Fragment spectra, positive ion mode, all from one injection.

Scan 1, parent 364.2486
110.0944:184 194.1539:317[C12H20NO+] 224.1642:76[C13H22NO2+] 300.2314:78[C20H30NO+ (loss of CH2O2 + H2O)] 302.2479:87[C20H32NO+ (loss of CH2O3)] 310.2160:96[C21H28NO+ (loss of 3 H2O)] 328.2271:459[C21H30NO2+ (loss of 2 H2O)] 329.1750:92 346.2381:999[C21H32NO3+ (loss of H2O)] 364.2491:560[C21H34NO4+ precursor]
-> Ion C21H34NO4+, likely [M+H]+ of C21H33NO4; structure open. Confidence 0.87. Retention time: 8.0 min.
Candidates for C21H33NO4 [M+H]+, with the chance of each: 0.18 Cardiopetalidine, CCN1CC2(C)CCC(O)C34C5CC6CCC(O)(C5C6O)C(O)(CC23)C14; 0.82 none of these

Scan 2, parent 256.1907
164.1069:105 206.1540:381[C13H20NO+ (loss of CH6O2)] 224.1646:999[C13H22NO2+ (loss of CH4O)]
-> Ion C14H26NO3+, likely [M+H]+ of C14H25NO3; structure open. Confidence 0.96. Retention time: 8.0 min.

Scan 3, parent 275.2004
100.0757:323 105.0698:308[C8H9+] 119.0854:332[C9H11+] 133.1008:234 159.1165:286 175.1482:723[C13H19+] 177.1273:308[C12H17O+ (loss of C6H10O)] 257.1533:295 257.1897:406[C18H25O+ (loss of H2O)] 275.2004:999[C18H27O2+ precursor]
-> The ion is C18H27O2+. Confidence 1.00. Retention time: 8.1 min.

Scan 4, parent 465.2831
167.1045:43[C8H16NaO2+] 193.0836:40[C9H14NaO3+] 237.1088:47[C11H18NaO4+] 257.0818:42 303.1928:81[C17H28NaO3+] 321.1681:161[C16H26NaO5+] 321.2044:102[C17H30NaO4+] 401.2681:32 447.2719:517[C24H40NaO6+ (loss of H2O)] 465.2820:999[C24H42NaO7+ precursor]
-> Ion C24H42NaO7+, likely [M+Na]+ of C24H42O7; structure open. Confidence 0.94. Retention time: 7.9 min.

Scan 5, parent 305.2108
119.0855:452[C9H11+] 133.1012:534 145.1012:472 173.1325:645[C13H17+] 185.1326:581[C14H17+] 201.1274:992[C14H17O+] 203.1431:999[C14H19O+] 217.1588:506[C15H21O+ (loss of C4H8O2)] 287.2001:528[C19H27O2+ (loss of H2O)] 305.2105:719[C19H29O3+ precursor]
-> The ion is C19H29O3+. Confidence 1.00. Retention time: 8.2 min.

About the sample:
Source given for the study: environmental samples
MS platform: Q Exactive
Material: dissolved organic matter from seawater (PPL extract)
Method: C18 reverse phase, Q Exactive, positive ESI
Extract: solid phase extraction (PPL), methanol
Dataset: Lab ETNP 2017 and 2018
Accession: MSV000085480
